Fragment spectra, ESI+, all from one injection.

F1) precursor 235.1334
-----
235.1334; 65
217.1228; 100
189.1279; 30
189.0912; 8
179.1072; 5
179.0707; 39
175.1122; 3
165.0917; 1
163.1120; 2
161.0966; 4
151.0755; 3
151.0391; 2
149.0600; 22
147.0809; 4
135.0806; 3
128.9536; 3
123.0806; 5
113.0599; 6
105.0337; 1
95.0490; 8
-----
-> C14H19O3+; most likely C14H18O3 as [M+H]+. No structure assigned. Estimated probability 0.98. RT = 8.4 min.
Peak assignments: 95.0490 = C6H7O+ | 113.0599 = C6H9O2+ | 123.0806 = C8H11O+ | 149.0600 = C9H9O2+ loss of C5H10O | 161.0966 = C11H13O+ loss of C3H6O2 | 179.0707 = C10H11O3+ loss of C4H8 | 179.1072 = C11H15O2+ loss of C3H4O | 189.0912 = C12H13O2+ loss of C2H6O | 189.1279 = C13H17O+ loss of CH2O2 | 217.1228 = C14H17O2+ loss of H2O | 235.1334 = C14H19O3+ (precursor)
Chance of each structure for C14H18O3 [M+H]+: CCOc1ccc(C2(C(=O)O)CC2(C)C)cc1 (6%) | 3-(4-ethoxyphenyl)-4-methylpent-2-enoic acid, CCOc1ccc(C(=CC(=O)O)C(C)C)cc1 (4%) | not listed (90%)

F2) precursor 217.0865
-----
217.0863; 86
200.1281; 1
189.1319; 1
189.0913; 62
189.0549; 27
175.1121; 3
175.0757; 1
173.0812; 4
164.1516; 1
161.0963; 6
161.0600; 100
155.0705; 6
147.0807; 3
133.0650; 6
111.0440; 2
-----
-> Ion formula C13H13O3+; adduct and structure open. Estimated probability 1.00. RT = 5.4 min.
Peak assignments: 133.0650 = C9H9O+ loss of C4H4O2 | 161.0600 = C10H9O2+ loss of C3H4O | 161.0963 = C11H13O+ loss of C2O2 | 189.0549 = C11H9O3+ loss of C2H4 | 189.0913 = C12H13O2+ loss of CO | 217.0863 = C13H13O3+ (precursor)

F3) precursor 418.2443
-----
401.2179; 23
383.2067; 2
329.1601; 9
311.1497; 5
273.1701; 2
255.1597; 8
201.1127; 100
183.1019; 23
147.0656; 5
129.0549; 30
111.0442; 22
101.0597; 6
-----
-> Tentative: (AA-BD)2 cylic (C20H32O8, [M+NH4]+), O=C1CCCCC(=O)OCCCCOC(=O)CCCCC(=O)OCCCCO1, or a close isomer. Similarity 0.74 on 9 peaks. RT = 7.0 min.
Peak assignments: 101.0597 = C5H9O2+ | 111.0442 = C6H7O2+ | 129.0549 = C6H9O3+ | 147.0656 = C6H11O4+ | 183.1019 = C10H15O3+ | 201.1127 = C10H17O4+ | 255.1597 = C14H23O4+ | 401.2179 = C20H33O8+ loss of NH3

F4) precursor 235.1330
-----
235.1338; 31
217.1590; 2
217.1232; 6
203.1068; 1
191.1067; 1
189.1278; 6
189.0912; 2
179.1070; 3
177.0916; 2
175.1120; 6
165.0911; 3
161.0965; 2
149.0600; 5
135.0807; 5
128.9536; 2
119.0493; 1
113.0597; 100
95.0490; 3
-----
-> Ion formula C14H19O3+; adduct and structure open. Estimated probability 0.99. RT = 6.7 min.
Peak assignments: 113.0597 = C6H9O2+ | 135.0807 = C9H11O+ | 149.0600 = C9H9O2+ loss of C5H10O | 175.1120 = C12H15O+ loss of C2H4O2 | 189.1278 = C13H17O+ loss of CH2O2 | 217.1232 = C14H17O2+ loss of H2O | 235.1338 = C14H19O3+ (precursor)

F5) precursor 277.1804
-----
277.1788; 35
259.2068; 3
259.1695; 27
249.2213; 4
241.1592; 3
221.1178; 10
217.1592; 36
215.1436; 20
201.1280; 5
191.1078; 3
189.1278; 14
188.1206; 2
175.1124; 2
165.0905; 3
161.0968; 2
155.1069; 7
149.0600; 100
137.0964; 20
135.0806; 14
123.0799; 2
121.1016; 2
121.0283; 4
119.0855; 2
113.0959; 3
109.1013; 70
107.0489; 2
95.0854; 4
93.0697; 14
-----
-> Ion formula C17H25O3+; adduct and structure open. Estimated probability 1.00. RT = 8.9 min.
Peak assignments: 93.0697 = C7H9+ | 95.0854 = C7H11+ | 109.1013 = C8H13+ | 121.0283 = C7H5O2+ | 135.0806 = C9H11O+ | 137.0964 = C9H13O+ | 149.0600 = C9H9O2+ | 155.1069 = C9H15O2+ | 189.1278 = C13H17O+ loss of C4H8O2 | 201.1280 = C14H17O+ loss of C3H8O2 | 215.1436 = C15H19O+ loss of C2H6O2 | 217.1592 = C15H21O+ loss of C2H4O2 | 221.1178 = C13H17O3+ loss of C4H8 | 259.1695 = C17H23O2+ loss of H2O | 277.1788 = C17H25O3+ (precursor)

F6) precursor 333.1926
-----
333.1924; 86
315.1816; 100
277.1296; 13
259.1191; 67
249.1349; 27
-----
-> C17H25N4O3+; most likely C17H24N4O3 as [M+H]+. No structure assigned. Estimated probability 0.99. RT = 6.0 min.
Peak assignments: 249.1349 = C12H17N4O2+ loss of C5H8O | 259.1191 = C13H15N4O2+ loss of C4H10O | 277.1296 = C13H17N4O3+ loss of C4H8 | 315.1816 = C17H23N4O2+ loss of H2O | 333.1924 = C17H25N4O3+ (precursor)
Chance of each structure for C17H24N4O3 [M+H]+: CN(C)c1cc2c(cc1NC(=O)C(C)(C)C)n(C)c(=O)c(=O)n2C (13%) | CC(C)c1cnc2c(c1NC(=O)C(C)(C)C)c(=O)n(C)c(=O)n2C (7%) | CCCc1cnc2c(c1NC(=O)C(C)(C)C)c(=O)n(C)c(=O)n2C (5%) | not listed (75%)

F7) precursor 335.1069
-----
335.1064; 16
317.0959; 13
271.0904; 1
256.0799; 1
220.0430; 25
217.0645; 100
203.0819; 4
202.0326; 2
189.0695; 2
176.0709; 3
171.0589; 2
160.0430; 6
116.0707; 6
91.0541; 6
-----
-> C16H18N2O4S, seen as [M+H]+. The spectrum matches Penicillin G, CC1(C)SC2C(N=C(O)Cc3ccccc3)C(=O)N2C1C(=O)O (MSI level 2). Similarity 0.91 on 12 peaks. RT = 2.7 min.
Peak assignments: 91.0541 = C7H7+ benzyl/tropylium | 116.0707 = C5H10NO2+ | 160.0430 = C6H10NO2S+ | 171.0589 = C7H11N2OS+ | 176.0709 = C10H10NO2+ | 203.0819 = C11H11N2O2+ | 217.0645 = C8H13N2O3S+ | 220.0430 = C11H10NO2S+ | 256.0799 = C15H14NOS+ loss of CH5NO3 | 271.0904 = C15H15N2OS+ loss of CH2O2 + H2O | 317.0959 = C16H17N2O3S+ loss of H2O | 335.1064 = C16H19N2O4S+ (precursor)

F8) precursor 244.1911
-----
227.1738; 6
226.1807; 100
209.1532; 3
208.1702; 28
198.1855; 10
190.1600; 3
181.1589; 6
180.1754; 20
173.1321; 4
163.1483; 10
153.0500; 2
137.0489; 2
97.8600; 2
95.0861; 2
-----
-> C13H26NO3+; most likely C13H25NO3 as [M+H]+. No structure assigned. Estimated probability 0.96. RT = 3.2 min.
Peak assignments: 163.1483 = C12H19+ loss of CH7NO3 | 180.1754 = C12H22N+ loss of CH2O2 + H2O | 181.1589 = C12H21O+ loss of CH5NO2 | 198.1855 = C12H24NO+ loss of CH2O2 | 208.1702 = C13H22NO+ loss of 2 H2O | 226.1807 = C13H24NO2+ loss of H2O
Chance of each structure for C13H25NO3 [M+H]+: 13-amino-13-oxotridecanoic acid, NC(=O)CCCCCCCCCCCC(=O)O (in silico) (8%) | N-Undecanoylglycine, CCCCCCCCCCC(=O)NCC(=O)O (5%) | NCCCC(=O)CCCCCCCCC(=O)O (in silico) (4%) | not listed (83%)

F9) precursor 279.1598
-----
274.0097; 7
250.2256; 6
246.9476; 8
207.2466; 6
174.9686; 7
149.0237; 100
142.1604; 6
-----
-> C16H23O4+; most likely C16H22O4 as [M+H]+. No structure assigned. Estimated probability 0.95. RT = 2.0 min.
Peak assignments: 149.0237 = C8H5O3+
Chance of each structure for C16H22O4 [M+H]+: Dibutyl phthalate, CCCCOC(=O)c1ccccc1C(=O)OCCCC (25%) | Diisobutyl phthalate, CC(C)COC(=O)c1ccccc1C(=O)OCC(C)C (7%) | Octyl hydrogen phthalate, CCCCCCCCOC(=O)c1ccccc1C(=O)O (6%) | not listed (62%)

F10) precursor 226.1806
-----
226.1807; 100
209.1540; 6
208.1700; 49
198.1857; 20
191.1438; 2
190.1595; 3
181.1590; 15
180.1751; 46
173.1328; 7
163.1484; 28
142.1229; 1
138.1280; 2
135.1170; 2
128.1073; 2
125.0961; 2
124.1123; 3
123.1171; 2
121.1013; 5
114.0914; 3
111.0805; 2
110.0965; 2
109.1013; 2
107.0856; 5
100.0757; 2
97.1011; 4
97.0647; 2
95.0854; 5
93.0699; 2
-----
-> Ion formula C13H24NO2+; adduct and structure open. Estimated probability 0.99. RT = 3.2 min.
Peak assignments: 95.0854 = C7H11+ | 97.1011 = C7H13+ | 107.0856 = C8H11+ | 111.0805 = C7H11O+ | 114.0914 = C6H12NO+ | 121.1013 = C9H13+ | 124.1123 = C8H14N+ | 128.1073 = C7H14NO+ loss of C6H10O | 138.1280 = C9H16N+ loss of C4H8O2 | 163.1484 = C12H19+ loss of CH5NO2 | 173.1328 = C13H17+ loss of 2 H2O + NH3 | 180.1751 = C12H22N+ loss of CH2O2 | 181.1590 = C12H21O+ loss of CH3NO | 190.1595 = C13H20N+ loss of 2 H2O | 191.1438 = C13H19O+ loss of H2O + NH3 | 198.1857 = C12H24NO+ loss of CO | 208.1700 = C13H22NO+ loss of H2O | 209.1540 = C13H21O2+ loss of NH3 | 226.1807 = C13H24NO2+ (precursor)

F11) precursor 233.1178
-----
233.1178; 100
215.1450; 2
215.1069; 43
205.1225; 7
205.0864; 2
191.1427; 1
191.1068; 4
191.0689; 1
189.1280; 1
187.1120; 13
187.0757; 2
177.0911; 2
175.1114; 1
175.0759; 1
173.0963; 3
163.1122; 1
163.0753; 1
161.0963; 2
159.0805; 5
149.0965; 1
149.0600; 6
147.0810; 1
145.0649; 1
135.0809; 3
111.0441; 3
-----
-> Ion formula C14H17O3+; adduct and structure open. Estimated probability 0.99. RT = 6.6 min.
Peak assignments: 111.0441 = C6H7O2+ | 135.0809 = C9H11O+ loss of C5H6O2 | 149.0600 = C9H9O2+ loss of C5H8O | 159.0805 = C11H11O+ loss of C3H6O2 | 173.0963 = C12H13O+ loss of C2H4O2 | 187.0757 = C12H11O2+ loss of C2H6O | 187.1120 = C13H15O+ loss of CH2O2 | 191.1068 = C12H15O2+ loss of C2H2O | 205.0864 = C12H13O3+ loss of C2H4 | 205.1225 = C13H17O2+ loss of CO | 215.1069 = C14H15O2+ loss of H2O | 233.1178 = C14H17O3+ (precursor)

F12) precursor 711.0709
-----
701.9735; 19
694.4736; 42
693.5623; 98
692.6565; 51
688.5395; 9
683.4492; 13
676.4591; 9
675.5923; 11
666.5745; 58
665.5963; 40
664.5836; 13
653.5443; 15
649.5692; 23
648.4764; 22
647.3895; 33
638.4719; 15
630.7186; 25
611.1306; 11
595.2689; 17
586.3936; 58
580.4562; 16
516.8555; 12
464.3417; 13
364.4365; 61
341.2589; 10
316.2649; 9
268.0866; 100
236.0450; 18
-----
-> No confident match or formula. RT = 2.9 min

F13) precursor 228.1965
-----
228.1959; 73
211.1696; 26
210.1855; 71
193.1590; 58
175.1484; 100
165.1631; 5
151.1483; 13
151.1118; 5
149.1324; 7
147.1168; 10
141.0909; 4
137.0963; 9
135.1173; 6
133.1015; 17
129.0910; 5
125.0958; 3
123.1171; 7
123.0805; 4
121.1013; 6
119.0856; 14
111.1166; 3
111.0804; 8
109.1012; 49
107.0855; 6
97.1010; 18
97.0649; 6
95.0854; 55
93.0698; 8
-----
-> Ion formula C13H26NO2+; adduct and structure open. Estimated probability 1.00. RT = 5.5 min.
Peak assignments: 93.0698 = C7H9+ | 95.0854 = C7H11+ | 97.0649 = C6H9O+ | 97.1010 = C7H13+ | 107.0855 = C8H11+ | 109.1012 = C8H13+ | 111.0804 = C7H11O+ | 119.0856 = C9H11+ | 121.1013 = C9H13+ | 123.1171 = C9H15+ | 129.0910 = C7H13O2+ loss of C6H13N | 133.1015 = C10H13+ loss of C3H13NO2 | 135.1173 = C10H15+ loss of C3H11NO2 | 141.0909 = C8H13O2+ loss of C5H13N | 147.1168 = C11H15+ loss of C2H11NO2 | 149.1324 = C11H17+ loss of C2H9NO2 | 151.1118 = C10H15O+ loss of C3H11NO | 151.1483 = C11H19+ loss of C2H7NO2 | 165.1631 = C12H21+ loss of CH5NO2 | 175.1484 = C13H19+ loss of 2 H2O + NH3 | 193.1590 = C13H21O+ loss of H2O + NH3 | 210.1855 = C13H24NO+ loss of H2O | 211.1696 = C13H23O2+ loss of NH3 | 228.1959 = C13H26NO2+ (precursor)

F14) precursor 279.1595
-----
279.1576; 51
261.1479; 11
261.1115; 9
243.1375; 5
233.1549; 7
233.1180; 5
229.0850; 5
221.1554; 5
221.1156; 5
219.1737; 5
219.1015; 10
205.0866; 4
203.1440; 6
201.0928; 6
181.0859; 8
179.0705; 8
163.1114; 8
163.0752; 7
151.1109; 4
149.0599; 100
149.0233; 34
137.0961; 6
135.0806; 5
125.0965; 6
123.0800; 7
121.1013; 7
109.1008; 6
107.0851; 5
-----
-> Ion formula C16H23O4+; adduct and structure open. Estimated probability 0.99. RT = 5.7 min.
Peak assignments: 107.0851 = C8H11+ | 109.1008 = C8H13+ | 121.1013 = C9H13+ | 123.0800 = C8H11O+ | 125.0965 = C8H13O+ | 135.0806 = C9H11O+ | 137.0961 = C9H13O+ | 149.0233 = C8H5O3+ | 149.0599 = C9H9O2+ | 163.0752 = C10H11O2+ | 163.1114 = C11H15O+ | 179.0705 = C10H11O3+ | 181.0859 = C10H13O3+ loss of C6H10O | 203.1440 = C14H19O+ loss of C2H4O3 | 205.0866 = C12H13O3+ loss of C4H10O | 219.1015 = C13H15O3+ loss of C3H8O | 233.1180 = C14H17O3+ loss of C2H6O | 233.1549 = C15H21O2+ loss of CH2O2 | 243.1375 = C16H19O2+ loss of 2 H2O | 261.1479 = C16H21O3+ loss of H2O | 279.1576 = C16H23O4+ (precursor)

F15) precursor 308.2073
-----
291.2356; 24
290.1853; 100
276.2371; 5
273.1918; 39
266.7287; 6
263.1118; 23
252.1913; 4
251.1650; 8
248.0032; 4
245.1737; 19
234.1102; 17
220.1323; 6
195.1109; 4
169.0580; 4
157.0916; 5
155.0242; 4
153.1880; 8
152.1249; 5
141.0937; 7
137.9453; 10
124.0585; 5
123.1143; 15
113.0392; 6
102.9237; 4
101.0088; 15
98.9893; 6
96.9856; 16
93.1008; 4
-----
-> No confident match or formula. RT = 4.4 min

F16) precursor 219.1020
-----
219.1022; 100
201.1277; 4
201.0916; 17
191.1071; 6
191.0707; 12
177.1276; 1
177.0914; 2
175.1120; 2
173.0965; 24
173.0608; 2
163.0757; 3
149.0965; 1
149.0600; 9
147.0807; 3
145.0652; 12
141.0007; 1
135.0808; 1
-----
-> Ion formula C13H15O3+; adduct and structure open. Estimated probability 1.00. RT = 6.3 min.
Peak assignments: 135.0808 = C9H11O+ loss of C4H4O2 | 145.0652 = C10H9O+ loss of C3H6O2 | 147.0807 = C10H11O+ loss of C3H4O2 | 149.0600 = C9H9O2+ loss of C4H6O | 163.0757 = C10H11O2+ loss of C3H4O | 173.0608 = C11H9O2+ loss of C2H6O | 173.0965 = C12H13O+ loss of CH2O2 | 175.1120 = C12H15O+ loss of CO2 | 177.0914 = C11H13O2+ loss of C2H2O | 191.0707 = C11H11O3+ loss of C2H4 | 191.1071 = C12H15O2+ loss of CO | 201.0916 = C13H13O2+ loss of H2O | 219.1022 = C13H15O3+ (precursor)

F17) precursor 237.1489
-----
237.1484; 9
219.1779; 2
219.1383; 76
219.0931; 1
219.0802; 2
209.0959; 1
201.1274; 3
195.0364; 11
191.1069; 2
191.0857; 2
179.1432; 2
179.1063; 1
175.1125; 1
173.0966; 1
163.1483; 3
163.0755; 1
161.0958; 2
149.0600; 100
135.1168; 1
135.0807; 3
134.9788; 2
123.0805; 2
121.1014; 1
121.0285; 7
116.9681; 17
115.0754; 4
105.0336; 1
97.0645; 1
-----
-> Ion formula C14H21O3+; adduct and structure open. Class: Organooxygen compounds. Estimated probability 1.00. RT = 6.3 min.
Peak assignments: 121.0285 = C7H5O2+ | 149.0600 = C9H9O2+ loss of C5H12O | 219.1383 = C14H19O2+ loss of H2O | 237.1484 = C14H21O3+ (precursor)

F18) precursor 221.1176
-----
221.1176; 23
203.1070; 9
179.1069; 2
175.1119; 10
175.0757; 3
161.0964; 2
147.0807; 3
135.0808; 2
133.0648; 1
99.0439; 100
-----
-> C13H17O3+; most likely C13H16O3 as [M+H]+. No structure assigned. Estimated probability 0.97. RT = 6.0 min.
Peak assignments: 99.0439 = C5H7O2+ | 175.1119 = C12H15O+ loss of CH2O2 | 203.1070 = C13H15O2+ loss of H2O | 221.1176 = C13H17O3+ (precursor)
Chance of each structure for C13H16O3 [M+H]+: 5-(4-ethoxyphenyl)-5-methyloxolan-2-one, CCOc1ccc(C2(C)CCC(=O)O2)cc1 (10%) | 1-(4-ethoxyphenyl)pentane-1,4-dione, CCOc1ccc(C(=O)CCC(C)=O)cc1 (4%) | not listed (86%)

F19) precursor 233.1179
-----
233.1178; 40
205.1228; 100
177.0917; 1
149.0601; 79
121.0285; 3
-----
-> Ion formula C14H17O3+; adduct and structure open. Class: Organooxygen compounds. Estimated probability 1.00. RT = 3.9 min.
Peak assignments: 149.0601 = C9H9O2+ loss of C5H8O | 205.1228 = C13H17O2+ loss of CO | 233.1178 = C14H17O3+ (precursor)

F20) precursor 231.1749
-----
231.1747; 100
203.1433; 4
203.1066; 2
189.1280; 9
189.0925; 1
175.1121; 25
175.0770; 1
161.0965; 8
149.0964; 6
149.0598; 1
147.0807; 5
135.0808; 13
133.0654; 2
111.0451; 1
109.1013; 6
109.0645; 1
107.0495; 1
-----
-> Ion formula C16H23O+; adduct and structure open. Estimated probability 0.99. RT = 9.3 min.
Peak assignments: 109.1013 = C8H13+ | 133.0654 = C9H9O+ loss of C7H14 | 135.0808 = C9H11O+ loss of C7H12 | 147.0807 = C10H11O+ loss of C6H12 | 149.0964 = C10H13O+ loss of C6H10 | 161.0965 = C11H13O+ loss of C5H10 | 175.1121 = C12H15O+ loss of C4H8 | 189.1280 = C13H17O+ loss of C3H6 | 203.1433 = C14H19O+ loss of C2H4 | 231.1747 = C16H23O+ (precursor)

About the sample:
Organism: Homo sapiens
Acquired on: LTQ Orbitrap Velos
This injection: treatment: mock infection (no virus); time: 24 h; method: lipidomics LC-MS/MS, positive mode, HSS T3, LTQ Orbitrap Velos; material: primary lung fibroblasts
Dataset: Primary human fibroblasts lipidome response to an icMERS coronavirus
